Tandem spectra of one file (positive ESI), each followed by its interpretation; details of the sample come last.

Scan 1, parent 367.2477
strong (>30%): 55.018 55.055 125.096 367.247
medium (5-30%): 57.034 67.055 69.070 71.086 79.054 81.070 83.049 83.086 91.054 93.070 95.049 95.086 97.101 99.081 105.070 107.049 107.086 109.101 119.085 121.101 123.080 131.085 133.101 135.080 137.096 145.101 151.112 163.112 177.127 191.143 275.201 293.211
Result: The ion is C21H35O5+. Elutes at 344 s.
Assigned peaks: 367.247 C21H35O5+ (precursor) | 293.211 C18H29O3+ | 275.201 C18H27O2+ | 191.143 C13H19O+ | 177.127 C12H17O+ | 163.112 C11H15O+ | 151.112 C10H15O+ | 137.096 C9H13O+ | 135.080 C9H11O+ | 125.096 C8H13O+ | 123.080 C8H11O+ | 119.085 C9H11+ | 109.101 C8H13+ | 107.086 C8H11+ | 107.049 C7H7O+ | 105.070 C8H9+ | 99.081 C6H11O+ | 97.101 C7H13+ | 95.086 C7H11+ | 95.049 C6H7O+ | 93.070 C7H9+ | 91.054 C7H7+ | 83.086 C6H11+ | 83.049 C5H7O+ | 81.070 C6H9+ | 79.054 C6H7+ | 71.086 C5H11+ | 69.070 C5H9+ | 67.055 C5H7+ | 57.034 C3H5O+ | 55.055 C4H7+ | 55.018 C3H3O+

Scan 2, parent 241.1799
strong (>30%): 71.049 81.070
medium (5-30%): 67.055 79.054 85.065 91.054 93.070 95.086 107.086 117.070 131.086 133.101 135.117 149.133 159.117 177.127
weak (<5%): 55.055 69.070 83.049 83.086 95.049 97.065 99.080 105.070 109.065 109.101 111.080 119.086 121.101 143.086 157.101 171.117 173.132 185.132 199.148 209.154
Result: Likely formula C14H24O3 ([M+H]+, ion C14H25O3+). Elutes at 345 s.
Possible structures for C14H24O3 [M+H]+ (probability): methyl 12-methoxydodeca-9,11-dienoate, COC=CC=CCCCCCCCC(=O)OC 0.21 | something else 0.79
Assigned peaks: 177.127 C12H17O+ | 159.117 C12H15+ | 149.133 C11H17+ | 117.070 C9H9+ | 107.086 C8H11+ | 97.065 C6H9O+ | 95.086 C7H11+ | 93.070 C7H9+ | 91.054 C7H7+ | 85.065 C5H9O+ | 81.070 C6H9+ | 79.054 C6H7+ | 71.049 C4H7O+ | 67.055 C5H7+

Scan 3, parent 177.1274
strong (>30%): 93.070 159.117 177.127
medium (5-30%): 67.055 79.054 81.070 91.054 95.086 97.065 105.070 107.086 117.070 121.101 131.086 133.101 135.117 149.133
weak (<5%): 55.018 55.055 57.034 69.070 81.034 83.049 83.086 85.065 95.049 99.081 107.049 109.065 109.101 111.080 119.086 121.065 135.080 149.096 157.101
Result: The ion is C12H17O+. Elutes at 346 s.
Assigned peaks: 177.127 C12H17O+ (precursor) | 159.117 C12H15+ | 149.133 C11H17+ | 149.096 C10H13O+ | 135.080 C9H11O+ | 121.065 C8H9O+ | 119.086 C9H11+ | 117.070 C9H9+ | 109.065 C7H9O+ | 107.086 C8H11+ | 107.049 C7H7O+ | 105.070 C8H9+ | 99.081 C6H11O+ | 97.065 C6H9O+ | 95.086 C7H11+ | 95.049 C6H7O+ | 93.070 C7H9+ | 91.054 C7H7+ | 85.065 C5H9O+ | 83.086 C6H11+ | 83.049 C5H7O+ | 81.070 C6H9+ | 79.054 C6H7+ | 69.070 C5H9+ | 67.055 C5H7+ | 55.018 C3H3O+

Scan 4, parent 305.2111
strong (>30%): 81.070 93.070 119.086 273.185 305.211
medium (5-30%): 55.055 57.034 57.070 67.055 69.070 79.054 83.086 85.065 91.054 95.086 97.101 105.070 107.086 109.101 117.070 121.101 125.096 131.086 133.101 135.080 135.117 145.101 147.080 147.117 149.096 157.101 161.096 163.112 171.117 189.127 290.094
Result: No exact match. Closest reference: FA 18:3;O2 ([M+H-H2O]+ 293.2111), shifted by +12.0000 (+C). (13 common, 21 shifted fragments) That gives C19H29O3+. Treat the relationship as a lead only. Elutes at 346 s.
Assigned peaks: 305.211 C19H29O3+ (precursor) | 189.127 C13H17O+ | 171.117 C13H15+ | 163.112 C11H15O+ | 161.096 C11H13O+ | 157.101 C12H13+ | 149.096 C10H13O+ | 147.080 C10H11O+ | 135.080 C9H11O+ | 125.096 C8H13O+ | 119.086 C9H11+ | 117.070 C9H9+ | 109.101 C8H13+ | 107.086 C8H11+ | 105.070 C8H9+ | 97.101 C7H13+ | 95.086 C7H11+ | 93.070 C7H9+ | 91.054 C7H7+ | 85.065 C5H9O+ | 83.086 C6H11+ | 81.070 C6H9+ | 79.054 C6H7+ | 69.070 C5H9+ | 67.055 C5H7+ | 57.034 C3H5O+ | 55.055 C4H7+

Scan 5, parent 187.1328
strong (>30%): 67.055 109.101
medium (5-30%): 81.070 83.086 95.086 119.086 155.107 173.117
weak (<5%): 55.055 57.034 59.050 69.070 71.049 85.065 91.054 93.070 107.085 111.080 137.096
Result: The ion is C10H19O3+. Elutes at 347 s.
Assigned peaks: 173.117 C9H17O3+ | 155.107 C9H15O2+ | 137.096 C9H13O+ | 119.086 C9H11+ | 109.101 C8H13+ | 95.086 C7H11+ | 83.086 C6H11+ | 81.070 C6H9+ | 67.055 C5H7+ | 59.050 C3H7O+

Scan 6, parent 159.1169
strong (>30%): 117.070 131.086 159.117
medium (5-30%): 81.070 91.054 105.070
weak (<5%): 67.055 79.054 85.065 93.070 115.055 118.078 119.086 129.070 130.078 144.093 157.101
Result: The ion is C12H15+. Elutes at 350 s.
Assigned peaks: 159.117 C12H15+ (precursor) | 117.070 C9H9+ | 105.070 C8H9+ | 93.070 C7H9+ | 91.054 C7H7+ | 81.070 C6H9+ | 79.054 C6H7+ | 67.055 C5H7+

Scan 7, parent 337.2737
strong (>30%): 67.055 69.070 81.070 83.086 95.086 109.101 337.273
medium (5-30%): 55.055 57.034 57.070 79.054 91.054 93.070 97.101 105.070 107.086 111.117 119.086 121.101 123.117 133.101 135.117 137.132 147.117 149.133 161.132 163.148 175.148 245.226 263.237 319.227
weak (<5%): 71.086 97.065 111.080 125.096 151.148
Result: The ion is C21H37O3+. Elutes at 357 s.
Assigned peaks: 337.273 C21H37O3+ (precursor) | 263.237 C18H31O+ | 245.226 C18H29+ | 175.148 C13H19+ | 163.148 C12H19+ | 161.132 C12H17+ | 151.148 C11H19+ | 149.133 C11H17+ | 137.132 C10H17+ | 125.096 C8H13O+ | 123.117 C9H15+ | 119.086 C9H11+ | 111.117 C8H15+ | 111.080 C7H11O+ | 109.101 C8H13+ | 107.086 C8H11+ | 105.070 C8H9+ | 97.101 C7H13+ | 97.065 C6H9O+ | 95.086 C7H11+ | 93.070 C7H9+ | 91.054 C7H7+ | 83.086 C6H11+ | 81.070 C6H9+ | 79.054 C6H7+ | 71.086 C5H11+ | 69.070 C5H9+ | 67.055 C5H7+ | 57.070 C4H9+ | 57.034 C3H5O+ | 55.055 C4H7+

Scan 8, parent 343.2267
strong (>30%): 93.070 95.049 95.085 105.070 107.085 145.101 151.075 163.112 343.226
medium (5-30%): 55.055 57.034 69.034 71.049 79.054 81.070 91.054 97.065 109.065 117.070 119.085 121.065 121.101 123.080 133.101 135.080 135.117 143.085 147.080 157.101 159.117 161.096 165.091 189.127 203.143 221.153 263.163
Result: The ion is C22H31O3+. Elutes at 361 s.
Assigned peaks: 343.226 C22H31O3+ (precursor) | 263.163 C16H23O3+ | 221.153 C14H21O2+ | 203.143 C14H19O+ | 189.127 C13H17O+ | 165.091 C10H13O2+ | 163.112 C11H15O+ | 161.096 C11H13O+ | 159.117 C12H15+ | 157.101 C12H13+ | 151.075 C9H11O2+ | 147.080 C10H11O+ | 143.085 C11H11+ | 135.080 C9H11O+ | 123.080 C8H11O+ | 121.065 C8H9O+ | 119.085 C9H11+ | 117.070 C9H9+ | 109.065 C7H9O+ | 107.085 C8H11+ | 105.070 C8H9+ | 97.065 C6H9O+ | 95.085 C7H11+ | 95.049 C6H7O+ | 93.070 C7H9+ | 91.054 C7H7+ | 81.070 C6H9+ | 79.054 C6H7+ | 71.049 C4H7O+ | 69.034 C4H5O+ | 57.034 C3H5O+ | 55.055 C4H7+

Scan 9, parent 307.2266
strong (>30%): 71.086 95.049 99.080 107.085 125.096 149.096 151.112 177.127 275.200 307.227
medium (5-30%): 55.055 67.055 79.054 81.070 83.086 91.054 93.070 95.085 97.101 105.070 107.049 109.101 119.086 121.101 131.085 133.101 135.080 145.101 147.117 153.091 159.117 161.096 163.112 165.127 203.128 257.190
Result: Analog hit: FA 18:3;O2 | [M+H-H2O]+ | delta +14.0157 | +CH2. 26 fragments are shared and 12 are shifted. Ion formula C19H31O3+. Probably one more CH2 (methylated form or homolog); the site is not known. The link is tentative. Elutes at 363 s.
Assigned peaks: 307.227 C19H31O3+ (precursor) | 275.200 C18H27O2+ | 177.127 C12H17O+ | 165.127 C11H17O+ | 163.112 C11H15O+ | 161.096 C11H13O+ | 159.117 C12H15+ | 153.091 C9H13O2+ | 151.112 C10H15O+ | 149.096 C10H13O+ | 135.080 C9H11O+ | 125.096 C8H13O+ | 119.086 C9H11+ | 109.101 C8H13+ | 107.085 C8H11+ | 107.049 C7H7O+ | 105.070 C8H9+ | 99.080 C6H11O+ | 97.101 C7H13+ | 95.085 C7H11+ | 95.049 C6H7O+ | 93.070 C7H9+ | 91.054 C7H7+ | 83.086 C6H11+ | 81.070 C6H9+ | 79.054 C6H7+ | 71.086 C5H11+ | 67.055 C5H7+ | 55.055 C4H7+

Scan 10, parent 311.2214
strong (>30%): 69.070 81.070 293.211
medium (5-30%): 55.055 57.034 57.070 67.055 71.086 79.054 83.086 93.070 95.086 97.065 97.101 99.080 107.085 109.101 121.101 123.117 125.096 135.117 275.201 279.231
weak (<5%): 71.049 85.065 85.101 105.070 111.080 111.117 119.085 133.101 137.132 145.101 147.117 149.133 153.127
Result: The ion is C18H31O4+. Elutes at 363 s.
Assigned peaks: 293.211 C18H29O3+ | 275.201 C18H27O2+ | 149.133 C11H17+ | 137.132 C10H17+ | 125.096 C8H13O+ | 123.117 C9H15+ | 119.085 C9H11+ | 111.080 C7H11O+ | 109.101 C8H13+ | 107.085 C8H11+ | 105.070 C8H9+ | 99.080 C6H11O+ | 97.101 C7H13+ | 97.065 C6H9O+ | 95.086 C7H11+ | 93.070 C7H9+ | 83.086 C6H11+ | 81.070 C6H9+ | 79.054 C6H7+ | 71.086 C5H11+ | 69.070 C5H9+ | 67.055 C5H7+ | 57.070 C4H9+ | 57.034 C3H5O+ | 55.055 C4H7+

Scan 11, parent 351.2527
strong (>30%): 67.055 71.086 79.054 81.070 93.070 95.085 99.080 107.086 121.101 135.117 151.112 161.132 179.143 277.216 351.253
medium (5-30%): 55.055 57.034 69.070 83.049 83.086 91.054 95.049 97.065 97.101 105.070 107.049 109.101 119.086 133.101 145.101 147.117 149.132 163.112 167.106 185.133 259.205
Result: The ion is C21H35O4+. Elutes at 364 s.
Assigned peaks: 351.253 C21H35O4+ (precursor) | 277.216 C18H29O2+ | 259.205 C18H27O+ | 185.133 C14H17+ | 179.143 C12H19O+ | 167.106 C10H15O2+ | 163.112 C11H15O+ | 161.132 C12H17+ | 151.112 C10H15O+ | 149.132 C11H17+ | 119.086 C9H11+ | 109.101 C8H13+ | 107.086 C8H11+ | 107.049 C7H7O+ | 105.070 C8H9+ | 99.080 C6H11O+ | 97.101 C7H13+ | 97.065 C6H9O+ | 95.085 C7H11+ | 95.049 C6H7O+ | 93.070 C7H9+ | 91.054 C7H7+ | 83.086 C6H11+ | 83.049 C5H7O+ | 81.070 C6H9+ | 79.054 C6H7+ | 71.086 C5H11+ | 69.070 C5H9+ | 67.055 C5H7+ | 57.034 C3H5O+ | 55.055 C4H7+

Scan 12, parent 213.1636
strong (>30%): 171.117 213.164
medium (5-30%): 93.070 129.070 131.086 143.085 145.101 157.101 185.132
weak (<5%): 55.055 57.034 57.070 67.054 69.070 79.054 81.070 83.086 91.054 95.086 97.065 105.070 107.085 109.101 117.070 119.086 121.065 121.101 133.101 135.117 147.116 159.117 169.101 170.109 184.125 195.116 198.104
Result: The ion is C16H21+. Elutes at 365 s.
Assigned peaks: 213.164 C16H21+ (precursor) | 185.132 C14H17+ | 171.117 C13H15+ | 169.101 C13H13+ | 159.117 C12H15+ | 157.101 C12H13+ | 143.085 C11H11+ | 129.070 C10H9+ | 119.086 C9H11+ | 117.070 C9H9+ | 107.085 C8H11+ | 105.070 C8H9+ | 95.086 C7H11+ | 93.070 C7H9+ | 91.054 C7H7+ | 83.086 C6H11+ | 81.070 C6H9+ | 79.054 C6H7+ | 69.070 C5H9+ | 67.054 C5H7+ | 55.055 C4H7+

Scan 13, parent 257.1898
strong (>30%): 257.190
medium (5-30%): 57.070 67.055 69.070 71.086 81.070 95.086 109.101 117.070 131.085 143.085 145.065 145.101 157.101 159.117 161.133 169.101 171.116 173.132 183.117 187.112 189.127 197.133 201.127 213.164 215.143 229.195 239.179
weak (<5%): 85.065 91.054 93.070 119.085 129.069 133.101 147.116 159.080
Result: The ion is C18H25O+. Elutes at 367 s.
Assigned peaks: 257.190 C18H25O+ (precursor) | 239.179 C18H23+ | 229.195 C17H25+ | 215.143 C15H19O+ | 213.164 C16H21+ | 201.127 C14H17O+ | 197.133 C15H17+ | 189.127 C13H17O+ | 187.112 C13H15O+ | 183.117 C14H15+ | 173.132 C13H17+ | 171.116 C13H15+ | 169.101 C13H13+ | 161.133 C12H17+ | 159.117 C12H15+ | 159.080 C11H11O+ | 157.101 C12H13+ | 145.065 C10H9O+ | 143.085 C11H11+ | 129.069 C10H9+ | 119.085 C9H11+ | 117.070 C9H9+ | 109.101 C8H13+ | 95.086 C7H11+ | 93.070 C7H9+ | 91.054 C7H7+ | 85.065 C5H9O+ | 81.070 C6H9+ | 71.086 C5H11+ | 69.070 C5H9+ | 67.055 C5H7+ | 57.070 C4H9+

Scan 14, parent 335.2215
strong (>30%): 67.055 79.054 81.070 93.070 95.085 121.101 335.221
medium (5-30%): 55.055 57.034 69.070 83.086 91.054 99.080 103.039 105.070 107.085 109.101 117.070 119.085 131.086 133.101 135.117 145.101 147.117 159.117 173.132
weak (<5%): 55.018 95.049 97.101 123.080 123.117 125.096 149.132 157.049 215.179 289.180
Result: The ion is C20H31O4+. Another ion of the same compound would help confirm this. Elutes at 369 s.
Assigned peaks: 335.221 C20H31O4+ (precursor) | 173.132 C13H17+ | 159.117 C12H15+ | 149.132 C11H17+ | 123.117 C9H15+ | 119.085 C9H11+ | 117.070 C9H9+ | 109.101 C8H13+ | 107.085 C8H11+ | 105.070 C8H9+ | 103.039 C4H7O3+ | 99.080 C6H11O+ | 95.085 C7H11+ | 95.049 C6H7O+ | 93.070 C7H9+ | 91.054 C7H7+ | 83.086 C6H11+ | 81.070 C6H9+ | 79.054 C6H7+ | 69.070 C5H9+ | 67.055 C5H7+ | 57.034 C3H5O+ | 55.055 C4H7+

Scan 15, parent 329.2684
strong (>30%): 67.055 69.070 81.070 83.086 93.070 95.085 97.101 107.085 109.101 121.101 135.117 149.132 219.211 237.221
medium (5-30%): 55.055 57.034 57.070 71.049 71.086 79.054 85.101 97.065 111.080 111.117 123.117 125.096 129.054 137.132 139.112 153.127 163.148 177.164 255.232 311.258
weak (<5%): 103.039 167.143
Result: Likely formula C19H36O4 ([M+H]+, ion C19H37O4+). Elutes at 370 s.
Assigned peaks: 311.258 C19H35O3+ | 255.232 C16H31O2+ | 237.221 C16H29O+ | 219.211 C16H27+ | 177.164 C13H21+ | 167.143 C11H19O+ | 163.148 C12H19+ | 153.127 C10H17O+ | 149.132 C11H17+ | 139.112 C9H15O+ | 137.132 C10H17+ | 129.054 C6H9O3+ | 125.096 C8H13O+ | 123.117 C9H15+ | 111.117 C8H15+ | 111.080 C7H11O+ | 109.101 C8H13+ | 107.085 C8H11+ | 103.039 C4H7O3+ | 97.101 C7H13+ | 97.065 C6H9O+ | 95.085 C7H11+ | 93.070 C7H9+ | 85.101 C6H13+ | 83.086 C6H11+ | 81.070 C6H9+ | 79.054 C6H7+ | 71.086 C5H11+ | 71.049 C4H7O+ | 69.070 C5H9+ | 67.055 C5H7+ | 57.070 C4H9+ | 57.034 C3H5O+ | 55.055 C4H7+

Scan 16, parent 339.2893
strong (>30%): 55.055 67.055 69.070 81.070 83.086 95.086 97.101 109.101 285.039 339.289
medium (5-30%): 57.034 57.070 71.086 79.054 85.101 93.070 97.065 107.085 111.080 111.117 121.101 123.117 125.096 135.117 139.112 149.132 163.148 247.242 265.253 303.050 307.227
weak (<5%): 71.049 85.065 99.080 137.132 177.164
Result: The ion is C21H39O3+. Class: Glycerolipids. Elutes at 371 s.
Assigned peaks: 339.289 C21H39O3+ (precursor) | 265.253 C18H33O+ | 247.242 C18H31+ | 177.164 C13H21+ | 163.148 C12H19+ | 149.132 C11H17+ | 139.112 C9H15O+ | 137.132 C10H17+ | 125.096 C8H13O+ | 123.117 C9H15+ | 111.117 C8H15+ | 111.080 C7H11O+ | 109.101 C8H13+ | 107.085 C8H11+ | 99.080 C6H11O+ | 97.101 C7H13+ | 97.065 C6H9O+ | 95.086 C7H11+ | 93.070 C7H9+ | 85.101 C6H13+ | 85.065 C5H9O+ | 83.086 C6H11+ | 81.070 C6H9+ | 79.054 C6H7+ | 71.086 C5H11+ | 71.049 C4H7O+ | 69.070 C5H9+ | 67.055 C5H7+ | 57.070 C4H9+ | 57.034 C3H5O+ | 55.055 C4H7+

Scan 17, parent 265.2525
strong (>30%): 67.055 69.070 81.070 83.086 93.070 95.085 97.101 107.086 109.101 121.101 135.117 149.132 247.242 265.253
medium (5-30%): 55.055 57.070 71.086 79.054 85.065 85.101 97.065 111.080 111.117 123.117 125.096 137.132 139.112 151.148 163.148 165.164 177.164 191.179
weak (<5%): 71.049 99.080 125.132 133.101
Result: The ion is C18H33O+. Elutes at 372 s.
Assigned peaks: 265.253 C18H33O+ (precursor) | 247.242 C18H31+ | 191.179 C14H23+ | 177.164 C13H21+ | 165.164 C12H21+ | 163.148 C12H19+ | 151.148 C11H19+ | 149.132 C11H17+ | 139.112 C9H15O+ | 137.132 C10H17+ | 125.132 C9H17+ | 125.096 C8H13O+ | 123.117 C9H15+ | 111.117 C8H15+ | 111.080 C7H11O+ | 109.101 C8H13+ | 107.086 C8H11+ | 99.080 C6H11O+ | 97.101 C7H13+ | 97.065 C6H9O+ | 95.085 C7H11+ | 93.070 C7H9+ | 85.101 C6H13+ | 85.065 C5H9O+ | 83.086 C6H11+ | 81.070 C6H9+ | 79.054 C6H7+ | 71.086 C5H11+ | 71.049 C4H7O+ | 69.070 C5H9+ | 67.055 C5H7+ | 57.070 C4H9+ | 55.055 C4H7+

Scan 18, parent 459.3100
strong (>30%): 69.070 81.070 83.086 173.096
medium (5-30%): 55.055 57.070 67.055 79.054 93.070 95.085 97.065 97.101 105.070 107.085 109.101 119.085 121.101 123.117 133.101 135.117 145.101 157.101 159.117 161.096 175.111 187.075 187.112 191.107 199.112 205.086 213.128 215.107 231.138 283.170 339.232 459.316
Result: The ion is C28H43O5+. Elutes at 372 s.
Assigned peaks: 459.316 C28H43O5+ (precursor) | 339.232 C23H31O2+ | 283.170 C19H23O2+ | 231.138 C15H19O2+ | 215.107 C14H15O2+ | 213.128 C15H17O+ | 205.086 C12H13O3+ | 199.112 C14H15O+ | 191.107 C12H15O2+ | 187.112 C13H15O+ | 187.075 C12H11O2+ | 175.111 C12H15O+ | 173.096 C12H13O+ | 161.096 C11H13O+ | 159.117 C12H15+ | 157.101 C12H13+ | 123.117 C9H15+ | 119.085 C9H11+ | 109.101 C8H13+ | 107.085 C8H11+ | 105.070 C8H9+ | 97.101 C7H13+ | 97.065 C6H9O+ | 95.085 C7H11+ | 93.070 C7H9+ | 83.086 C6H11+ | 81.070 C6H9+ | 79.054 C6H7+ | 69.070 C5H9+ | 67.055 C5H7+ | 57.070 C4H9+ | 55.055 C4H7+

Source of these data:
Source given for the study: environmental samples
MS platform: Q Exactive
Study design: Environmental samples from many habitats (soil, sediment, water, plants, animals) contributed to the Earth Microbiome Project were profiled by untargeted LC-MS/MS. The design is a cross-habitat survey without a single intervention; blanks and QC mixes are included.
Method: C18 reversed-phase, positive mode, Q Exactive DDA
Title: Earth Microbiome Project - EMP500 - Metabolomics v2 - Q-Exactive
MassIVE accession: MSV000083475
